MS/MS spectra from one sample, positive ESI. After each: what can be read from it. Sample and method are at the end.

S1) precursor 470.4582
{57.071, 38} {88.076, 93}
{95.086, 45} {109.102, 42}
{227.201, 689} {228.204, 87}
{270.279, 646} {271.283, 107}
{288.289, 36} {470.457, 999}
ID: Ion formula C29H60NO3+; adduct and structure open. Estimated probability 0.91. Retention time: 11.2 min.
Peak formulas, by exact mass: 470.457 = C29H60NO3+ (precursor); 288.289 = C17H38NO2+; 270.279 = C17H36NO+; 227.201 = C14H27O2+; 109.102 = C8H13+; 95.086 = C7H11+; 57.071 = C4H9+

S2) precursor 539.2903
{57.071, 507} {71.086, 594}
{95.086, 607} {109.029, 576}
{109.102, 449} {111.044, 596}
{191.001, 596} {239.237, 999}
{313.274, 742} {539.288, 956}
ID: Ion formula C25H47O10S+; adduct and structure open. Another ion of the same compound would help confirm this. Estimated probability 0.94. Retention time: 11.2 min.
Peak formulas, by exact mass: 539.288 = C25H47O10S+ (precursor); 313.274 = C19H37O3+; 239.237 = C16H31O+; 191.001 = C6H7O5S+; 111.044 = C6H7O2+; 109.102 = C8H13+; 109.029 = C6H5O2+; 95.086 = C7H11+; 71.086 = C5H11+; 57.071 = C4H9+

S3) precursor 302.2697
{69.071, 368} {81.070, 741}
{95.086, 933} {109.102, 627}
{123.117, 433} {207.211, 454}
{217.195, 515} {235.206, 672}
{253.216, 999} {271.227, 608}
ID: C17H36NO3+; most likely C17H32O3 as [M+NH4]+. No structure assigned. Estimated probability 0.97. Retention time: 11.2 min.
Peak formulas, by exact mass: 271.227 = C16H31O3+; 253.216 = C16H29O2+; 235.206 = C16H27O+; 217.195 = C16H25+; 207.211 = C15H27+; 123.117 = C9H15+; 109.102 = C8H13+; 95.086 = C7H11+; 81.070 = C6H9+; 69.071 = C5H9+

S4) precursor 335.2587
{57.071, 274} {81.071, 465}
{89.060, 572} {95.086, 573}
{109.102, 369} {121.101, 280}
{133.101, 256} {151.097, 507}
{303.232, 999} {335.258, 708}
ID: Ion formula C21H35O3+; adduct and structure open. Estimated probability 1.00. Retention time: 11.2 min.
Peak formulas, by exact mass: 335.258 = C21H35O3+ (precursor); 303.232 = C20H31O2+; 133.101 = C10H13+; 109.102 = C8H13+; 95.086 = C7H11+; 81.071 = C6H9+; 57.071 = C4H9+

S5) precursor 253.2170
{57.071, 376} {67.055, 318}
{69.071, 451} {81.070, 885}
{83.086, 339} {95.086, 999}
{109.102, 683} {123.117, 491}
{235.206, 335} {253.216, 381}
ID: Level 3: related to the [M+H-2H2O]+ ion of 8-hydroxy-8-(3-octyloxiran-2-yl)octanoic acid, CCCCCCCCC1OC1C(O)CCCCCCC(=O)O, with -C2H2 (-26.0157 Da). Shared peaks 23, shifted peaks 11. That gives C16H29O2+. The formula is firmer than the structure. Possibly an in-source product of S3. Retention time: 11.3 min.
Peak formulas, by exact mass: 253.216 = C16H29O2+ (precursor); 235.206 = C16H27O+; 123.117 = C9H15+; 109.102 = C8H13+; 95.086 = C7H11+; 83.086 = C6H11+; 81.070 = C6H9+; 69.071 = C5H9+; 67.055 = C5H7+; 57.071 = C4H9+

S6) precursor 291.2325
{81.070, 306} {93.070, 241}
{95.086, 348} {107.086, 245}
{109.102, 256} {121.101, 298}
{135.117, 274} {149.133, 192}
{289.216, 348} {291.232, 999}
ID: Ion formula C19H31O2+; adduct and structure open. Estimated probability 1.00. Retention time: 11.3 min.
Peak formulas, by exact mass: 291.232 = C19H31O2+ (precursor); 149.133 = C11H17+; 135.117 = C10H15+; 109.102 = C8H13+; 107.086 = C8H11+; 95.086 = C7H11+; 93.070 = C7H9+; 81.070 = C6H9+

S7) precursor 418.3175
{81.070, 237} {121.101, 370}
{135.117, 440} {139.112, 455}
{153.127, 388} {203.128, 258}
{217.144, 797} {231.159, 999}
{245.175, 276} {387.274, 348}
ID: C22H44NO6+; most likely C22H40O6 as [M+NH4]+. No structure assigned. Estimated probability 0.93. Retention time: 11.3 min.
Peak formulas, by exact mass: 387.274 = C21H39O6+; 245.175 = C13H25O4+; 231.159 = C12H23O4+; 217.144 = C11H21O4+; 203.128 = C10H19O4+; 153.127 = C10H17O+; 139.112 = C9H15O+; 135.117 = C10H15+; 81.070 = C6H9+

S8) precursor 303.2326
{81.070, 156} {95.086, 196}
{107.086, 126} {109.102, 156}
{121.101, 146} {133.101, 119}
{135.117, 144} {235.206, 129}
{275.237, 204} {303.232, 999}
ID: Ion formula C20H31O2+; adduct and structure open. Estimated probability 1.00. Co-elutes with S4, which gives this ion as a fragment: possibly formed in the source. Retention time: 11.3 min.
Peak formulas, by exact mass: 303.232 = C20H31O2+ (precursor); 275.237 = C19H31O+; 235.206 = C16H27O+; 135.117 = C10H15+; 133.101 = C10H13+; 109.102 = C8H13+; 107.086 = C8H11+; 95.086 = C7H11+; 81.070 = C6H9+

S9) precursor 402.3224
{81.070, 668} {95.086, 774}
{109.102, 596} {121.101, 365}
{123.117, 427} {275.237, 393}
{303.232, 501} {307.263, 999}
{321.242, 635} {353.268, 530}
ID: C22H44NO5+; most likely C22H40O5 as [M+NH4]+. No structure assigned. Estimated probability 0.96. Retention time: 11.3 min.
Peak formulas, by exact mass: 353.268 = C21H37O4+; 321.242 = C20H33O3+; 307.263 = C20H35O2+; 303.232 = C20H31O2+; 275.237 = C19H31O+; 123.117 = C9H15+; 109.102 = C8H13+; 95.086 = C7H11+; 81.070 = C6H9+

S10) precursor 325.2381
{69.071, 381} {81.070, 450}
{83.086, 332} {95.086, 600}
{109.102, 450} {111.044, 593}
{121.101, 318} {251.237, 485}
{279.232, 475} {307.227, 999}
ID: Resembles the [M+H]+ spectrum of FA 18:3;O (m/z 295.2268); the precursor differs by +CH2O. 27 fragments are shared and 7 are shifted. Formula C19H32O4, [M+H]+. Treat the relationship as a lead only. Retention time: 11.3 min.
Peak formulas, by exact mass: 307.227 = C19H31O3+; 279.232 = C18H31O2+; 111.044 = C6H7O2+; 109.102 = C8H13+; 95.086 = C7H11+; 83.086 = C6H11+; 81.070 = C6H9+; 69.071 = C5H9+

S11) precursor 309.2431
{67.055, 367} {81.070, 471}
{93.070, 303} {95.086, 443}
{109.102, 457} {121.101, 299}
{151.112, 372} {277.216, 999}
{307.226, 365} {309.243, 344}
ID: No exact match. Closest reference: FA 18:1;O methyl ester ([M+H-H2O]+ 295.2632), shifted by +13.9793 (+O -H2). 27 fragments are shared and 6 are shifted. Ion formula C19H33O3+. Probably CH2 oxidized to a carbonyl; the site is not known. Treat the relationship as a lead only. Retention time: 11.3 min.
Peak formulas, by exact mass: 309.243 = C19H33O3+ (precursor); 277.216 = C18H29O2+; 151.112 = C10H15O+; 109.102 = C8H13+; 95.086 = C7H11+; 93.070 = C7H9+; 81.070 = C6H9+; 67.055 = C5H7+

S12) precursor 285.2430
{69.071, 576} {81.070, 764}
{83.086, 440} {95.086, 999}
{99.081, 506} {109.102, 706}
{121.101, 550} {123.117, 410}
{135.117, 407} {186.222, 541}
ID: Ion formula C17H33O3+; adduct and structure open. Estimated probability 1.00. Retention time: 11.3 min.
Peak formulas, by exact mass: 135.117 = C10H15+; 123.117 = C9H15+; 109.102 = C8H13+; 99.081 = C6H11O+; 95.086 = C7H11+; 83.086 = C6H11+; 81.070 = C6H9+; 69.071 = C5H9+

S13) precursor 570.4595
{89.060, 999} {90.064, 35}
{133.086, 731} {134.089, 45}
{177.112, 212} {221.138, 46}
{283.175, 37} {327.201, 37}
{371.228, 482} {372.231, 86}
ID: C29H64NO9+; most likely C29H60O9 as [M+NH4]+. No structure assigned. Class: Organooxygen compounds. Estimated probability 0.96. Retention time: 11.3 min.
Peak formulas, by exact mass: 371.228 = C16H35O9+; 221.138 = C10H21O5+; 177.112 = C8H17O4+; 133.086 = C6H13O3+; 89.060 = C4H9O2+
Chance of each structure for C29H60O9 [M+NH4]+: CCCCCCCCCCCC(C)OCCOCCOCCOCCOCCOCCOCCOCCO, p=0.26; CCCCCCCCCCCCCOCCOCCOCCOCCOCCOCCOCCOCCO, p=0.14; CCCCCCCCCCC(CC)OCCOCCOCCOCCOCCOCCOCCOCCO (in silico), p=0.04; CCCCCCC(CCCCCC)OCCOCCOCCOCCOCCOCCOCCOCCO (in silico), p=0.03; not listed, p=0.53

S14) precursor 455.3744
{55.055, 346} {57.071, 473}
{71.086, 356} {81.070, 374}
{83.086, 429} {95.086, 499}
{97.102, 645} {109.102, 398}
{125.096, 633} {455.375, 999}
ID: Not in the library, but it fragments like MG 24:1 offset by +13.9793 = +O -H2. 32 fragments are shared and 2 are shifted. That gives C27H50O5 ([M+H]+). Reads as CH2 oxidized to a carbonyl. The link is tentative. Retention time: 11.3 min.
Peak formulas, by exact mass: 455.375 = C27H51O5+ (precursor); 125.096 = C8H13O+; 109.102 = C8H13+; 97.102 = C7H13+; 95.086 = C7H11+; 83.086 = C6H11+; 81.070 = C6H9+; 71.086 = C5H11+; 57.071 = C4H9+; 55.055 = C4H7+

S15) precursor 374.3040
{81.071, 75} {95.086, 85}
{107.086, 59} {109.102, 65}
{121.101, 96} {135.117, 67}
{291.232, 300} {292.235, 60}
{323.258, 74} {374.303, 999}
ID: Ion formula C22H41NNaO2+; adduct and structure open. Another ion of the same compound would help confirm this. Estimated probability 0.98. Retention time: 11.3 min.
Peak formulas, by exact mass: 374.303 = C22H41NNaO2+ (precursor); 291.232 = C19H31O2+; 135.117 = C10H15+; 109.102 = C8H13+; 107.086 = C8H11+; 95.086 = C7H11+; 81.071 = C6H9+

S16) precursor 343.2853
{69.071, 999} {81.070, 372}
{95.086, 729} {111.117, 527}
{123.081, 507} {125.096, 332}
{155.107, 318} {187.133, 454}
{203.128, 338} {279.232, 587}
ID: C20H39O4+; most likely C20H38O4 as [M+H]+. No structure assigned. Estimated probability 0.86. Retention time: 11.3 min.
Peak formulas, by exact mass: 279.232 = C18H31O2+; 203.128 = C10H19O4+; 187.133 = C10H19O3+; 155.107 = C9H15O2+; 125.096 = C8H13O+; 123.081 = C8H11O+; 111.117 = C8H15+; 95.086 = C7H11+; 81.070 = C6H9+; 69.071 = C5H9+

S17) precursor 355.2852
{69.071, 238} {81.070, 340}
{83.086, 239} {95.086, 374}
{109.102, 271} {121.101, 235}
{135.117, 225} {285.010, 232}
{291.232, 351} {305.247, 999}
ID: Ion formula C21H39O4+; adduct and structure open. Estimated probability 1.00. Retention time: 11.3 min.
Peak formulas, by exact mass: 305.247 = C20H33O2+; 291.232 = C19H31O2+; 135.117 = C10H15+; 109.102 = C8H13+; 95.086 = C7H11+; 83.086 = C6H11+; 81.070 = C6H9+; 69.071 = C5H9+

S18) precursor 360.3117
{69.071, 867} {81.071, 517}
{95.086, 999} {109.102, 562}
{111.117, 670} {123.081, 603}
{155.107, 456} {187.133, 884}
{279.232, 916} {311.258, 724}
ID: C20H42NO4+; most likely C20H38O4 as [M+NH4]+. No structure assigned. Estimated probability 0.91. Retention time: 11.4 min.
Peak formulas, by exact mass: 311.258 = C19H35O3+; 279.232 = C18H31O2+; 187.133 = C10H19O3+; 155.107 = C9H15O2+; 123.081 = C8H11O+; 111.117 = C8H15+; 109.102 = C8H13+; 95.086 = C7H11+; 81.071 = C6H9+; 69.071 = C5H9+

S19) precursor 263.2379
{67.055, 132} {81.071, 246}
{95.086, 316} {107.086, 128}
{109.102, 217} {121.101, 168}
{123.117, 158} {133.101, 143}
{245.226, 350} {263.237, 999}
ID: Ion formula C18H31O+; adduct and structure open. Class: Fatty Acyls. Estimated probability 1.00. Retention time: 11.4 min.
Peak formulas, by exact mass: 263.237 = C18H31O+ (precursor); 245.226 = C18H29+; 133.101 = C10H13+; 123.117 = C9H15+; 109.102 = C8H13+; 107.086 = C8H11+; 95.086 = C7H11+; 81.071 = C6H9+; 67.055 = C5H7+

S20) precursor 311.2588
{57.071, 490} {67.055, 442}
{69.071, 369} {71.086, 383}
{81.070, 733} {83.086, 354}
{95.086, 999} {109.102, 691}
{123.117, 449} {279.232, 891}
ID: Ion formula C19H35O3+; adduct and structure open. Class: Fatty Acyls. Estimated probability 1.00. Co-elutes with S18, which gives this ion as a fragment: possibly formed in the source. Retention time: 11.4 min.
Peak formulas, by exact mass: 279.232 = C18H31O2+; 123.117 = C9H15+; 109.102 = C8H13+; 95.086 = C7H11+; 83.086 = C6H11+; 81.070 = C6H9+; 71.086 = C5H11+; 69.071 = C5H9+; 67.055 = C5H7+; 57.071 = C4H9+

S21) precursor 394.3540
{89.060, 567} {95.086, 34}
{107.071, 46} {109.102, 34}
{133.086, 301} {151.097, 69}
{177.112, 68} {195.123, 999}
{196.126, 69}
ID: C21H48NO5+; most likely C21H44O5 as [M+NH4]+. No structure assigned. Estimated probability 0.97. Retention time: 11.4 min.
Peak formulas, by exact mass: 195.123 = C8H19O5+; 151.097 = C6H15O4+; 107.071 = C4H11O3+
Chance of each structure for C21H44O5 [M+NH4]+: 2-[2-[2-(2-tridecoxyethoxy)ethoxy]ethoxy]ethanol, CCCCCCCCCCCCCOCCOCCOCCOCCO, p=0.13; 2-[2-[2-(2-tridecan-7-yloxyethoxy)ethoxy]ethoxy]ethanol, CCCCCCC(CCCCCC)OCCOCCOCCOCCO, p=0.06; CCCCCCCCCCCC(C)OCCOCCOCCOCCO (in silico), p=0.04; not listed, p=0.77

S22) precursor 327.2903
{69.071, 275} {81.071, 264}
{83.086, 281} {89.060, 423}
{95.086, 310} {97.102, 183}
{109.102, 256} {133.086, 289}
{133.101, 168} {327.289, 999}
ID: Ion formula C20H39O3+; adduct and structure open. Estimated probability 1.00. Retention time: 11.4 min.
Peak formulas, by exact mass: 327.289 = C20H39O3+ (precursor); 133.101 = C10H13+; 109.102 = C8H13+; 97.102 = C7H13+; 95.086 = C7H11+; 83.086 = C6H11+; 81.071 = C6H9+; 69.071 = C5H9+
Chance of each structure for C20H38O3 [M+H]+: ethyl 8-(3-octyloxiran-2-yl)octanoate, CCCCCCCCC1OC1CCCCCCCC(=O)OCC, p=0.05; not listed, p=0.95

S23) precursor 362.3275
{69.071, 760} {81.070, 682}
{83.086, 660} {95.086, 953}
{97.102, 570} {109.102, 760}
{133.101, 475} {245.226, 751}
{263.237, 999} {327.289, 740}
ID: C20H44NO4+; most likely C20H40O4 as [M+NH4]+. No structure assigned. Class: Fatty Acyls. Estimated probability 0.98. Retention time: 11.4 min.
Peak formulas, by exact mass: 327.289 = C20H39O3+; 263.237 = C18H31O+; 245.226 = C18H29+; 133.101 = C10H13+; 109.102 = C8H13+; 97.102 = C7H13+; 95.086 = C7H11+; 83.086 = C6H11+; 81.070 = C6H9+; 69.071 = C5H9+

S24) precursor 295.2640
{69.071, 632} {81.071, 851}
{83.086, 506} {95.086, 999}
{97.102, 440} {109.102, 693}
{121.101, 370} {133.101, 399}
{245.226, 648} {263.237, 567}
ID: Ion formula C19H35O2+; adduct and structure open. Class: Fatty Acyls. Estimated probability 1.00. Retention time: 11.4 min.
Peak formulas, by exact mass: 263.237 = C18H31O+; 245.226 = C18H29+; 133.101 = C10H13+; 109.102 = C8H13+; 97.102 = C7H13+; 95.086 = C7H11+; 83.086 = C6H11+; 81.071 = C6H9+; 69.071 = C5H9+

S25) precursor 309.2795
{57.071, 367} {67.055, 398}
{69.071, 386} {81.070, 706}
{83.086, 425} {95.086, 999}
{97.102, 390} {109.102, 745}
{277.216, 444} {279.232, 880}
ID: Ion formula C20H37O2+; adduct and structure open. Estimated probability 1.00. Retention time: 11.4 min.
Peak formulas, by exact mass: 279.232 = C18H31O2+; 109.102 = C8H13+; 97.102 = C7H13+; 95.086 = C7H11+; 83.086 = C6H11+; 81.070 = C6H9+; 69.071 = C5H9+; 67.055 = C5H7+; 57.071 = C4H9+

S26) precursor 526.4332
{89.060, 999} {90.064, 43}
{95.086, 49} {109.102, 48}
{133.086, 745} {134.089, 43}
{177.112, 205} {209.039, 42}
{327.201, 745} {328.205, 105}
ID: C27H60NO8+; most likely C27H56O8 as [M+NH4]+. No structure assigned. Class: Organooxygen compounds. Estimated probability 0.96. Retention time: 11.4 min.
Peak formulas, by exact mass: 327.201 = C14H31O8+; 109.102 = C8H13+; 95.086 = C7H11+
Chance of each structure for C27H56O8 [M+NH4]+: CCCCCCCCCCCCCOCCOCCOCCOCCOCCOCCOCCO, p=0.19; CCCCCCCCCCCC(C)OCCOCCOCCOCCOCCOCCOCCO (in silico), p=0.10; not listed, p=0.71

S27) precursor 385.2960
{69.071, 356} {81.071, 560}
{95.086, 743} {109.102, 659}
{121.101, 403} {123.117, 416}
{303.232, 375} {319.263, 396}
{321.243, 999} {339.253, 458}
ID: Ion formula C22H41O5+; adduct and structure open. Estimated probability 0.99. Retention time: 11.4 min.
Peak formulas, by exact mass: 339.253 = C20H35O4+; 321.243 = C20H33O3+; 319.263 = C21H35O2+; 303.232 = C20H31O2+; 123.117 = C9H15+; 109.102 = C8H13+; 95.086 = C7H11+; 81.071 = C6H9+; 69.071 = C5H9+

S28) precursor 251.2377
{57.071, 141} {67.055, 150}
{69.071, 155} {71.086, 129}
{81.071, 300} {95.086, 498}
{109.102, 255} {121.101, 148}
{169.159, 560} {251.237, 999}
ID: Ion formula C17H31O+; adduct and structure open. Class: Organooxygen compounds. Estimated probability 1.00. Retention time: 11.4 min.
Peak formulas, by exact mass: 251.237 = C17H31O+ (precursor); 169.159 = C11H21O+; 109.102 = C8H13+; 95.086 = C7H11+; 81.071 = C6H9+; 71.086 = C5H11+; 69.071 = C5H9+; 67.055 = C5H7+; 57.071 = C4H9+

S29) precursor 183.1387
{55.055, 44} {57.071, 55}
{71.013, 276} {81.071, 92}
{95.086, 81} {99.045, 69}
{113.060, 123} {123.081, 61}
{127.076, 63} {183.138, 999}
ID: C11H19O2+; most likely C11H18O2 as [M+H]+. No structure assigned. Estimated probability 0.93. Retention time: 11.4 min.
Peak formulas, by exact mass: 183.138 = C11H19O2+ (precursor); 127.076 = C7H11O2+; 123.081 = C8H11O+; 113.060 = C6H9O2+; 99.045 = C5H7O2+; 95.086 = C7H11+; 81.071 = C6H9+; 71.013 = C3H3O2+; 57.071 = C4H9+; 55.055 = C4H7+
Chance of each structure for C11H18O2 [M+H]+: 2-hexyl-2,3-dihydropyran-4-one, CCCCCCC1CC(=O)C=CO1, p=0.14; not listed, p=0.86

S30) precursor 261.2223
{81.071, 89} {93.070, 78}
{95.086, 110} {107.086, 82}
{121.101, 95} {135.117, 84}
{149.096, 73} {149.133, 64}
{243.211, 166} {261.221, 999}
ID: Ion formula C18H29O+; adduct and structure open. Class: Fatty Acyls. Estimated probability 1.00. Retention time: 11.5 min.
Peak formulas, by exact mass: 261.221 = C18H29O+ (precursor); 243.211 = C18H27+; 149.133 = C11H17+; 149.096 = C10H13O+; 135.117 = C10H15+; 107.086 = C8H11+; 95.086 = C7H11+; 93.070 = C7H9+; 81.071 = C6H9+

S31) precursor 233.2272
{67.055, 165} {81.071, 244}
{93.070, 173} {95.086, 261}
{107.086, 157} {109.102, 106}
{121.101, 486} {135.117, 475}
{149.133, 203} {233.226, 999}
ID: Ion formula C17H29+; adduct and structure open. Estimated probability 1.00. Retention time: 11.5 min.
Peak formulas, by exact mass: 233.226 = C17H29+ (precursor); 149.133 = C11H17+; 135.117 = C10H15+; 109.102 = C8H13+; 107.086 = C8H11+; 95.086 = C7H11+; 93.070 = C7H9+; 81.071 = C6H9+; 67.055 = C5H7+
Chance of each structure for C17H30O [M+H-H2O]+: heptadeca-7,9,12-trien-6-ol, CCCCC=CCC=CC=CC(O)CCCCC, p=0.11; C=CCCCCCC(O)C=CC=CCCCCC (in silico), p=0.04; not listed, p=0.85

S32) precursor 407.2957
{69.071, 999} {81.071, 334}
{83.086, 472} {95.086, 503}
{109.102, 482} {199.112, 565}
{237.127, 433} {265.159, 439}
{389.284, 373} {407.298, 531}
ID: Ion formula C28H39O2+; adduct and structure open. Estimated probability 0.97. Retention time: 11.5 min.
Peak formulas, by exact mass: 407.298 = C28H39O2+ (precursor); 389.284 = C28H37O+; 265.159 = C19H21O+; 237.127 = C17H17O+; 199.112 = C14H15O+; 109.102 = C8H13+; 95.086 = C7H11+; 83.086 = C6H11+; 81.071 = C6H9+; 69.071 = C5H9+

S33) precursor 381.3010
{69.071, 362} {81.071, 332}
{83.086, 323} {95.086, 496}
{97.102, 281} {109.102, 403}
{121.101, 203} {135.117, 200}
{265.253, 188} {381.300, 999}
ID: Ion formula C23H41O4+; adduct and structure open. Class: Glycerolipids. Estimated probability 1.00. Retention time: 11.5 min.
Peak formulas, by exact mass: 381.300 = C23H41O4+ (precursor); 265.253 = C18H33O+; 135.117 = C10H15+; 109.102 = C8H13+; 97.102 = C7H13+; 95.086 = C7H11+; 83.086 = C6H11+; 81.071 = C6H9+; 69.071 = C5H9+

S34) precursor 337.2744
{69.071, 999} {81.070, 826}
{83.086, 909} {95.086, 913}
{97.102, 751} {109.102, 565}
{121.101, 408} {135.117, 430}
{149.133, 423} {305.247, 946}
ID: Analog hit: FA 18:1;O methyl ester | [M+H-H2O]+ | delta +42.0106 | +C2H2O. (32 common, 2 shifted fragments) That gives C21H37O3+. Likely change: an acetyl group added. The formula is firmer than the structure. Retention time: 11.5 min.
Peak formulas, by exact mass: 305.247 = C20H33O2+; 149.133 = C11H17+; 135.117 = C10H15+; 109.102 = C8H13+; 97.102 = C7H13+; 95.086 = C7H11+; 83.086 = C6H11+; 81.070 = C6H9+; 69.071 = C5H9+

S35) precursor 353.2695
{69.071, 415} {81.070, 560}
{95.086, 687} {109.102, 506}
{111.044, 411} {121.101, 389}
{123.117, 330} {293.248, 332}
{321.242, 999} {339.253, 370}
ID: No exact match. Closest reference: FA 18:1;O methyl ester ([M+H-H2O]+ 295.2632), shifted by +58.0055 (+C2H2O2). (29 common, 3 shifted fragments) Ion formula C21H37O4+. The formula is firmer than the structure. Retention time: 11.5 min.
Peak formulas, by exact mass: 321.242 = C20H33O3+; 123.117 = C9H15+; 109.102 = C8H13+; 95.086 = C7H11+; 81.070 = C6H9+; 69.071 = C5H9+

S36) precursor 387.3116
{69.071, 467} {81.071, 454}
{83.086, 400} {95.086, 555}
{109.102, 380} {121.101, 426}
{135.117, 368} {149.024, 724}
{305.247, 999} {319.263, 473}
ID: C22H43O5+; most likely C22H42O5 as [M+H]+. No structure assigned. Class: Fatty Acyls. Estimated probability 0.96. Retention time: 11.6 min.
Peak formulas, by exact mass: 319.263 = C21H35O2+; 305.247 = C20H33O2+; 135.117 = C10H15+; 109.102 = C8H13+; 95.086 = C7H11+; 83.086 = C6H11+; 81.071 = C6H9+; 69.071 = C5H9+

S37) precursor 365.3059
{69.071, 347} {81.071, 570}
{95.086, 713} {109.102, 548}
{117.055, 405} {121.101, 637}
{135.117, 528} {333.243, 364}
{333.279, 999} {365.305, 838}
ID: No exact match. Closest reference: FA 18:1;O methyl ester ([M+H-H2O]+ 295.2632), shifted by +70.0419 (+C4H6O). 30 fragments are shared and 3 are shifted. Ion formula C23H41O3+. Treat the relationship as a lead only. Retention time: 11.6 min.
Peak formulas, by exact mass: 365.305 = C23H41O3+ (precursor); 333.279 = C22H37O2+; 135.117 = C10H15+; 109.102 = C8H13+; 95.086 = C7H11+; 81.071 = C6H9+; 69.071 = C5H9+

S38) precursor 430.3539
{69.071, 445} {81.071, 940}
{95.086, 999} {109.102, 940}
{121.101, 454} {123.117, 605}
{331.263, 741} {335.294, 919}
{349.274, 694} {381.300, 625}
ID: C24H48NO5+; most likely C24H44O5 as [M+NH4]+. No structure assigned. Estimated probability 0.95. Retention time: 11.6 min.
Peak formulas, by exact mass: 381.300 = C23H41O4+; 349.274 = C22H37O3+; 335.294 = C22H39O2+; 331.263 = C22H35O2+; 123.117 = C9H15+; 109.102 = C8H13+; 95.086 = C7H11+; 81.071 = C6H9+; 69.071 = C5H9+

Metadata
Listed for the study as a whole: Synechococcus, environmental samples
Mass spectrometer: Q Exactive HF-X
Preparation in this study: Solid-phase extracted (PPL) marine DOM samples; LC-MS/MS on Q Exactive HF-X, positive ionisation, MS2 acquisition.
Method: positive mode, MS2, Q Exactive HF-X
Project: DOM Interlab-LCMS 2021 - lab 18
Keywords: DOM, Interlab LCMS
Accession: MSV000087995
